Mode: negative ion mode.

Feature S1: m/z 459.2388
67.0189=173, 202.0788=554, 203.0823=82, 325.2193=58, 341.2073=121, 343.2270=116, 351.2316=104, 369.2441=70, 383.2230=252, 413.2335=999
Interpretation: Ion formula C26H35O7-; adduct and structure open. Confidence 0.99.
Assigned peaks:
  67.0189 C4H3O-
  343.2270 C22H31O3-
  369.2441 C24H33O3- loss of C2H2O4
  383.2230 C24H31O4- loss of C2H4O3
  413.2335 C25H33O5- loss of CH2O2

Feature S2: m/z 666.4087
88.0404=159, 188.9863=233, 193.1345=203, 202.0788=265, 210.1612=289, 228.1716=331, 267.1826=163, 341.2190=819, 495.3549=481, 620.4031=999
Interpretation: Ion formula C33H56N5O9-; adduct and structure open. Confidence 0.97.
Assigned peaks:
  88.0404 C3H6NO2-
  193.1345 C11H17N2O-
  210.1612 C11H20N3O-
  228.1716 C11H22N3O2-
  267.1826 C13H23N4O2-
  620.4031 C32H54N5O7- loss of CH2O2

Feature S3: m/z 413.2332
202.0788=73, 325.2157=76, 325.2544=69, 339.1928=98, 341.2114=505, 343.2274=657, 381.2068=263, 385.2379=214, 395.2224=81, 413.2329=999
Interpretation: Ion formula C25H33O5-; adduct and structure open. Confidence 0.99.
Assigned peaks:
  325.2544 C23H33O- loss of C2O4
  341.2114 C22H29O3- loss of C3H4O2
  343.2274 C22H31O3- loss of C3H2O2
  381.2068 C24H29O4- loss of CH4O
  385.2379 C24H33O4- loss of CO
  395.2224 C25H31O4- loss of H2O
  413.2329 C25H33O5- (precursor)

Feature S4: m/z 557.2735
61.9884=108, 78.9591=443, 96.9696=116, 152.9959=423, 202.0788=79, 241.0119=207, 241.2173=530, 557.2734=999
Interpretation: Lipid: LPI 15:0 (C24H47O12P, [M-H]-).
Assigned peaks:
  78.9591 O3P-
  96.9696 H2O4P-
  152.9959 C3H6O5P-
  241.0119 C6H10O8P-
  241.2173 C15H29O2-
  557.2734 C24H46O12P- (precursor)

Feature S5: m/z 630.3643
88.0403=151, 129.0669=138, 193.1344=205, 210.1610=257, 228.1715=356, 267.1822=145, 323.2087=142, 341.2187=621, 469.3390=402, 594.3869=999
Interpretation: Likely formula C30H53N5O7 ([M+Cl]-, ion C30H53ClN5O7-). Likely class: Peptidomimetics. Confidence 0.94.
Assigned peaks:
  88.0403 C3H6NO2-
  129.0669 C5H9N2O2-
  193.1344 C11H17N2O-
  210.1610 C11H20N3O-
  228.1715 C11H22N3O2-
  323.2087 C16H27N4O3-
  341.2187 C16H29N4O4-
  469.3390 C24H45N4O5-
  594.3869 C30H52N5O7- loss of HCl
Ranked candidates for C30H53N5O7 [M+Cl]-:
  0.14 emericellamide D, CCCCCCC(C)C1CC(=O)NCC(=O)NC(C(C)C)C(=O)NC(CC(C)C)C(=O)NC(C)C(=O)NC(C)C(=O)O1
  0.11 emericellamide C, CCCCCCCC1OC(=O)C(C)NC(=O)C(C)NC(=O)C(CC(C)C)NC(=O)C(C(C)C)NC(=O)CNC(=O)C1C
  0.09 CCCCCCCCC1CC(=O)NCC(=O)NC(C(C)C)C(=O)NC(CC(C)C)C(=O)NC(C)C(=O)NC(C)C(=O)O1 (in silico)
  0.04 CCCCCCC(C)C1OC(=O)CNC(=O)C(C)NC(=O)C(CC(C)C)NC(=O)C(C(C)C)NC(=O)CNC(=O)C1C
  0.62 not listed

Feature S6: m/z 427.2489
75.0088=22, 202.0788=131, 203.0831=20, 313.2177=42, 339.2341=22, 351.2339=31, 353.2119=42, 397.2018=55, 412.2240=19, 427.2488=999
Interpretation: Ion formula C26H35O5-; adduct and structure open. Confidence 1.00.
Assigned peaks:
  75.0088 C2H3O3-
  313.2177 C21H29O2-
  351.2339 C24H31O2- loss of C2H4O3
  353.2119 C23H29O3- loss of C3H6O2
  397.2018 C24H29O5- loss of C2H6
  427.2488 C26H35O5- (precursor)

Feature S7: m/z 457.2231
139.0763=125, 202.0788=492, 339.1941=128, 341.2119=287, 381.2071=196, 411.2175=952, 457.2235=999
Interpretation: Ion formula C26H33O7-; adduct and structure open. Confidence 1.00.
Assigned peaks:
  139.0763 C8H11O2-
  341.2119 C22H29O3-
  381.2071 C24H29O4- loss of C2H4O3
  411.2175 C25H31O5- loss of CH2O2
  457.2235 C26H33O7- (precursor)

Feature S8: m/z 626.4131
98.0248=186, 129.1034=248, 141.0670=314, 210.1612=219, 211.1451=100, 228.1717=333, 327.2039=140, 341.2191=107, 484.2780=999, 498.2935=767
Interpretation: Ion formula C31H56N5O8-; adduct and structure open. Confidence 0.97.
Assigned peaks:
  98.0248 C4H4NO2-
  129.1034 C6H13N2O-
  141.0670 C6H9N2O2-
  210.1612 C11H20N3O-
  211.1451 C11H19N2O2-
  228.1717 C11H22N3O2-
  327.2039 C15H27N4O4-
  484.2780 C22H38N5O7-
  498.2935 C23H40N5O7-

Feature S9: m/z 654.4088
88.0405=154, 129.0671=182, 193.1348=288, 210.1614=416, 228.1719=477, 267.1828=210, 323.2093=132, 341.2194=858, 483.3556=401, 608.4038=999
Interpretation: Ion formula C32H56N5O9-; adduct and structure open. Likely class: Peptidomimetics. Confidence 1.00.
Assigned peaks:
  88.0405 C3H6NO2-
  129.0671 C5H9N2O2-
  193.1348 C11H17N2O-
  210.1614 C11H20N3O-
  228.1719 C11H22N3O2-
  267.1828 C13H23N4O2-
  323.2093 C16H27N4O3-
  341.2194 C16H29N4O4-
  483.3556 C25H47N4O5-
  608.4038 C31H54N5O7- loss of CH2O2

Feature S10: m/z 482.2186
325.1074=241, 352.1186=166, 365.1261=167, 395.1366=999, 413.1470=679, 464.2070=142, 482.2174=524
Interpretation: Likely formula C27H33NO7 ([M-H]-, ion C27H32NO7-). Confidence 0.80.
Assigned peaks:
  325.1074 C19H17O5-
  352.1186 C20H18NO5-
  365.1261 C21H19NO5-•
  395.1366 C22H21NO6-•
  413.1470 C22H23NO7-•
  464.2070 C27H30NO6- loss of H2O
  482.2174 C27H32NO7- (precursor)

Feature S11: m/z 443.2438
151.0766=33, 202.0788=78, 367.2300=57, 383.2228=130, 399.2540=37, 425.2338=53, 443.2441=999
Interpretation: Ion formula C26H35O6-; adduct and structure open. Likely class: Steroids and steroid derivatives. Confidence 1.00.
Assigned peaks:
  151.0766 C9H11O2-
  383.2228 C24H31O4- loss of C2H4O2
  399.2540 C25H35O4- loss of CO2
  425.2338 C26H33O5- loss of H2O
  443.2441 C26H35O6- (precursor)

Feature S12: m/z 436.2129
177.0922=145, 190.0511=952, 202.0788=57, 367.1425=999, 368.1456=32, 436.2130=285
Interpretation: Likely formula C26H31NO5 ([M-H]-, ion C26H30NO5-). Confidence 0.97.
Assigned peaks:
  177.0922 C11H13O2-
  190.0511 C10H8NO3-
  367.1425 C21H21NO5-•
  436.2130 C26H30NO5- (precursor)

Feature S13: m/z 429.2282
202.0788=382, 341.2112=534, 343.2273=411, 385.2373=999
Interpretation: Likely formula C25H34O6 ([M-H]-, ion C25H33O6-). Confidence 0.99.
Assigned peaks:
  343.2273 C22H31O3- loss of C3H2O3
  385.2373 C24H33O4- loss of CO2

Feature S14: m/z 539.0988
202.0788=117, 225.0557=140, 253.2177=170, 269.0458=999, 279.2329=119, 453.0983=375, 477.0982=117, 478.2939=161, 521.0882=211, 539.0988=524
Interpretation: Ion formula C30H19O10-; adduct and structure open. Likely class: Anthracenes. Confidence 0.98.
Assigned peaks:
  225.0557 C14H9O3-
  269.0458 C15H9O5-
  453.0983 C27H17O7- loss of C3H2O3
  477.0982 C29H17O7- loss of CH2O3
  521.0882 C30H17O9- loss of H2O
  539.0988 C30H19O10- (precursor)

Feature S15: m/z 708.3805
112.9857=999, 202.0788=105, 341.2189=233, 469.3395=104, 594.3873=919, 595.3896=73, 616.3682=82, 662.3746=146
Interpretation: Ion formula C32H55N5NaO11-; adduct and structure open. Another ion of the same compound would help confirm this. Confidence 0.93.
Assigned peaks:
  112.9857 C2H2NaO4-
  594.3873 C30H52N5O7-
  662.3746 C31H53N5NaO9- loss of CH2O2

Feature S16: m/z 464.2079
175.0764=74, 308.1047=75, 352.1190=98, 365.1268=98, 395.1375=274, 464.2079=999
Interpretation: Likely formula C27H31NO6 ([M-H]-, ion C27H30NO6-). Confidence 0.88.
Assigned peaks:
  175.0764 C11H11O2-
  308.1047 C19H16O4-•
  352.1190 C20H18NO5-
  365.1268 C21H19NO5-•
  395.1375 C22H21NO6-•
  464.2079 C27H30NO6- (precursor)

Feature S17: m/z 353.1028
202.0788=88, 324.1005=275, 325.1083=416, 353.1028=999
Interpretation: Likely formula C20H18O6 ([M-H]-, ion C20H17O6-). Confidence 0.93.
Assigned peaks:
  324.1005 C19H16O5-•
  325.1083 C19H17O5- loss of CO
  353.1028 C20H17O6- (precursor)

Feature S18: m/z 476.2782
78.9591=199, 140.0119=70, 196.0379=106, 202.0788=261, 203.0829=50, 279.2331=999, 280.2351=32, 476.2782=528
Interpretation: LPE 18:2, C23H44NO7P, [M-H]-; lysophosphatidylethanolamine by its class-specific fragments.
Assigned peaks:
  78.9591 O3P-
  140.0119 C2H7NO4P-
  196.0379 C5H11NO5P-
  279.2331 C18H31O2-
  476.2782 C23H43NO7P- (precursor)

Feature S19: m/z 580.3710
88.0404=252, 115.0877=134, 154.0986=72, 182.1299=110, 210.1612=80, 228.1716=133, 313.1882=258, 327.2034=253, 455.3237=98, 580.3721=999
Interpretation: Likely formula C29H51N5O7 ([M-H]-, ion C29H50N5O7-). Confidence 0.94.
Assigned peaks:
  88.0404 C3H6NO2-
  115.0877 C5H11N2O-
  154.0986 C7H12N3O-
  182.1299 C9H16N3O-
  210.1612 C11H20N3O-
  228.1716 C11H22N3O2-
  313.1882 C14H25N4O4-
  327.2034 C15H27N4O4-
  455.3237 C23H43N4O5-
  580.3721 C29H50N5O7- (precursor)

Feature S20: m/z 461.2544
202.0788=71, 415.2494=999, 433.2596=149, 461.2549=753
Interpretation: Ion formula C26H37O7-; adduct and structure open. Confidence 1.00.
Assigned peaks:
  415.2494 C25H35O5- loss of CH2O2
  433.2596 C25H37O6- loss of CO
  461.2549 C26H37O7- (precursor)

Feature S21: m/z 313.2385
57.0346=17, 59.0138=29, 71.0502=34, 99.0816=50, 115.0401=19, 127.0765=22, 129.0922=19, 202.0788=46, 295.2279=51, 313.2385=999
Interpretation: Likely formula C18H34O4 ([M-H]-, ion C18H33O4-). Confidence 0.99.
Assigned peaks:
  57.0346 C3H5O-
  59.0138 C2H3O2-
  71.0502 C4H7O-
  99.0816 C6H11O-
  115.0401 C5H7O3-
  127.0765 C7H11O2-
  129.0922 C7H13O2-
  295.2279 C18H31O3- loss of H2O
  313.2385 C18H33O4- (precursor)

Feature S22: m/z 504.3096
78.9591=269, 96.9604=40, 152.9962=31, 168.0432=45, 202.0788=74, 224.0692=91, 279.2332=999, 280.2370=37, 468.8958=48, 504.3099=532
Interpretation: Likely formula C25H48NO7P ([M-H]-, ion C25H47NO7P-). Confidence 0.98.
Assigned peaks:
  78.9591 O3P-
  168.0432 C4H11NO4P-
  224.0692 C7H15NO5P-
  279.2332 C18H31O2-
  504.3099 C25H47NO7P- (precursor)
Ranked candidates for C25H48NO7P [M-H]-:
  0.13 CCCCCC=CCC=CCCCCCCCC(=O)OCC(O)COP(=O)(O)OCCN(C)C (in silico)
  0.13 CCCCCC=CCC=CCCCCCCCC(=O)OC(CO)COP(=O)(O)OCCN(C)C
  0.74 not listed

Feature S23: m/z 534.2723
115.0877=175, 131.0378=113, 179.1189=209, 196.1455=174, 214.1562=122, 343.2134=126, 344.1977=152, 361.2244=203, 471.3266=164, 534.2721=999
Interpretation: Ion formula C29H36N5O5-; adduct and structure open. Confidence 0.97.
Assigned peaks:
  115.0877 C5H11N2O-
  131.0378 C8H5NO-•
  179.1189 C10H15N2O-
  196.1455 C10H18N3O-
  214.1562 C10H20N3O2-
  343.2134 C19H27N4O2-
  344.1977 C19H26N3O3-
  361.2244 C19H29N4O3-
  534.2721 C29H36N5O5- (precursor)

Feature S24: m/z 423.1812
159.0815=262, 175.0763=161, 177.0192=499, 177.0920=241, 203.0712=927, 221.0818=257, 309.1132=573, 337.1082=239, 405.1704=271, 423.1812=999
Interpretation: Ion formula C25H27O6-; adduct and structure open. Confidence 1.00.
Assigned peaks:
  159.0815 C11H11O-
  175.0763 C11H11O2-
  177.0192 C9H5O4-
  177.0920 C11H13O2-
  203.0712 C12H11O3-
  221.0818 C12H13O4-
  309.1132 C19H17O4-
  337.1082 C20H17O5- loss of C5H10O
  405.1704 C25H25O5- loss of H2O
  423.1812 C25H27O6- (precursor)

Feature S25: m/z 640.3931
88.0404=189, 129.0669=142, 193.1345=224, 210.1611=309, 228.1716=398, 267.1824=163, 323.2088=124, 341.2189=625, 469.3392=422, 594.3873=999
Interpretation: Ion formula C31H54N5O9-; adduct and structure open. Confidence 1.00.
Assigned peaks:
  88.0404 C3H6NO2-
  129.0669 C5H9N2O2-
  193.1345 C11H17N2O-
  210.1611 C11H20N3O-
  228.1716 C11H22N3O2-
  267.1824 C13H23N4O2-
  323.2088 C16H27N4O3-
  594.3873 C30H52N5O7- loss of CH2O2

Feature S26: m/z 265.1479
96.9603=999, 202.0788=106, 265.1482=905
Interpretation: Likely formula C12H26O4S ([M-H]-, ion C12H25O4S-). Likely class: Organic sulfuric acids and derivatives. Confidence 0.98.
Assigned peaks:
  96.9603 HO4S-
  265.1482 C12H25O4S- (precursor)
Ranked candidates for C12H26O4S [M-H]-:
  0.30 Dodecyl sulfate, CCCCCCCCCCCCOS(=O)(=O)O
  0.03 dodecan-5-yl hydrogen sulfate, CCCCCCCC(CCCC)OS(=O)(=O)O
  0.67 not listed

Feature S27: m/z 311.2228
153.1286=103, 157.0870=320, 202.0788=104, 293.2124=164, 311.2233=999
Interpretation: Ion formula C18H31O4-; adduct and structure open. Confidence 1.00.
Assigned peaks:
  153.1286 C10H17O-
  157.0870 C8H13O3-
  293.2124 C18H29O3- loss of H2O
  311.2233 C18H31O4- (precursor)

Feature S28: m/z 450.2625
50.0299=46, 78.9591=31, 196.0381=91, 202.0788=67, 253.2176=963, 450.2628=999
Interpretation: Level 3: LPE 16:1 | C21H42NO7P | [M-H]-.
Assigned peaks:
  196.0381 C5H11NO5P-
  253.2176 C16H29O2-
  450.2628 C21H41NO7P- (precursor)

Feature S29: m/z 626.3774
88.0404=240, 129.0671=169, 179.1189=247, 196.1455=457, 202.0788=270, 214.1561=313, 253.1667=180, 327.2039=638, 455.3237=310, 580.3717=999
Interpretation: Ion formula C30H52N5O9-; adduct and structure open. Confidence 0.98.
Assigned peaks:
  88.0404 C3H6NO2-
  129.0671 C5H9N2O2-
  179.1189 C10H15N2O-
  196.1455 C10H18N3O-
  214.1561 C10H20N3O2-
  327.2039 C15H27N4O4-
  580.3717 C29H50N5O7- loss of CH2O2

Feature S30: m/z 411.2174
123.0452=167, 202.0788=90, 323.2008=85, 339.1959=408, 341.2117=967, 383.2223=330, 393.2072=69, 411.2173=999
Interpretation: Ion formula C25H31O5-; adduct and structure open. May be an in-source fragment. Confidence 0.98.
Assigned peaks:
  123.0452 C7H7O2-
  323.2008 C22H27O2- loss of C3H4O3
  339.1959 C22H27O3- loss of C3H4O2
  341.2117 C22H29O3- loss of C3H2O2
  383.2223 C24H31O4- loss of CO
  393.2072 C25H29O4- loss of H2O
  411.2173 C25H31O5- (precursor)
